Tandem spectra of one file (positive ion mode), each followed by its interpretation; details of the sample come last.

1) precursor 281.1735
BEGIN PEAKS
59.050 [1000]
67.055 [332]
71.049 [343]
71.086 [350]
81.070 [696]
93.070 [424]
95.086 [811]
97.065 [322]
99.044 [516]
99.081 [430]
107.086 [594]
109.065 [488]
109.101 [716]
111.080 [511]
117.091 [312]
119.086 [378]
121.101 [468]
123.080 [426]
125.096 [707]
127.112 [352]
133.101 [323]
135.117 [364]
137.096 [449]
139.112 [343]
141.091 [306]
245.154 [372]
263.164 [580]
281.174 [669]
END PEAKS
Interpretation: Tentative composition C16H25O4+. It comes off at 192 s.
Fragment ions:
- 59.050 C3H7O+
- 67.055 C5H7+
- 71.049 C4H7O+
- 71.086 C5H11+
- 81.070 C6H9+
- 93.070 C7H9+
- 95.086 C7H11+
- 97.065 C6H9O+
- 99.044 C5H7O2+
- 99.081 C6H11O+
- 107.086 C8H11+
- 109.065 C7H9O+
- 109.101 C8H13+
- 111.080 C7H11O+
- 117.091 C6H13O2+
- 119.086 C9H11+
- 121.101 C9H13+
- 123.080 C8H11O+
- 125.096 C8H13O+
- 127.112 C8H15O+
- 133.101 C10H13+
- 135.117 C10H15+
- 137.096 C9H13O+
- 139.112 C9H15O+
- 141.091 C8H13O2+
- 245.154 C16H21O2+ (2 H2O lost)
- 263.164 C16H23O3+ (H2O lost)
- 281.174 C16H25O4+ (precursor)

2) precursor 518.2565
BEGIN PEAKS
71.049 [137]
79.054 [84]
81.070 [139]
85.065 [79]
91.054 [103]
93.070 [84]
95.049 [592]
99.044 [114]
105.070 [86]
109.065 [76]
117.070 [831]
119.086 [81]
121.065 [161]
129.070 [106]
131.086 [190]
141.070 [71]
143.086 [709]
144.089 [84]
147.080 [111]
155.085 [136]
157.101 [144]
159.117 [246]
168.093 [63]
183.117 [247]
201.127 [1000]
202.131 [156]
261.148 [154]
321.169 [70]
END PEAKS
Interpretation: Likely formula C24H36O11 ([M+NH4]+, ion C24H40NO11+). It comes off at 192 s.
Fragment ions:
- 71.049 C4H7O+
- 79.054 C6H7+
- 81.070 C6H9+
- 85.065 C5H9O+
- 91.054 C7H7+
- 93.070 C7H9+
- 95.049 C6H7O+
- 99.044 C5H7O2+
- 105.070 C8H9+
- 109.065 C7H9O+
- 117.070 C9H9+
- 119.086 C9H11+
- 121.065 C8H9O+
- 129.070 C10H9+
- 131.086 C10H11+
- 141.070 C11H9+
- 143.086 C11H11+
- 147.080 C10H11O+
- 155.085 C12H11+
- 157.101 C12H13+
- 159.117 C12H15+
- 183.117 C14H15+
- 201.127 C14H17O+
- 261.148 C16H21O3+
- 321.169 C18H25O5+

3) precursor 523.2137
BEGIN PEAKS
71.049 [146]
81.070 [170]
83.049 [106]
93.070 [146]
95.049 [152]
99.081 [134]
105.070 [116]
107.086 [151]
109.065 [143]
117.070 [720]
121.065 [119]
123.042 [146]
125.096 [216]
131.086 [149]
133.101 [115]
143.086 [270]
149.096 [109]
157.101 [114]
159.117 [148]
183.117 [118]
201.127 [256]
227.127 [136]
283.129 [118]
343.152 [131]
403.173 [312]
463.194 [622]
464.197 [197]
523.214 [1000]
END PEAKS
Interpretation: Likely formula C24H36O11 ([M+Na]+, ion C24H36NaO11+). It comes off at 192 s.
Fragment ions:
- 71.049 C4H7O+
- 81.070 C6H9+
- 83.049 C5H7O+
- 93.070 C7H9+
- 95.049 C6H7O+
- 99.081 C6H11O+
- 105.070 C8H9+
- 107.086 C8H11+
- 109.065 C7H9O+
- 117.070 C9H9+
- 121.065 C8H9O+
- 123.042 C5H8NaO2+
- 125.096 C8H13O+
- 131.086 C10H11+
- 133.101 C10H13+
- 143.086 C11H11+
- 149.096 C10H13O+
- 157.101 C12H13+
- 159.117 C12H15+
- 183.117 C14H15+
- 201.127 C14H17O+
- 227.127 C12H19O4+
- 283.129 C16H20NaO3+
- 343.152 C18H24NaO5+
- 403.173 C20H28NaO7+
- 463.194 C22H32NaO9+ (C2H4O2 lost)
- 523.214 C24H36NaO11+ (precursor)

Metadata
Species: Homo sapiens
MS platform: Q Exactive
Study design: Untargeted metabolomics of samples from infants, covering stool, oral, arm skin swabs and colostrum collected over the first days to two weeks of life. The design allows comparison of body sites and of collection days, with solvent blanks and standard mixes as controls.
Sample: extract: ethanol-water (9:1); method: C18 reverse phase, positive ESI, Q Exactive; material: oral cavity swab; time: day 0
Tags: SEED, untargeted metabolomics, fecal
Repository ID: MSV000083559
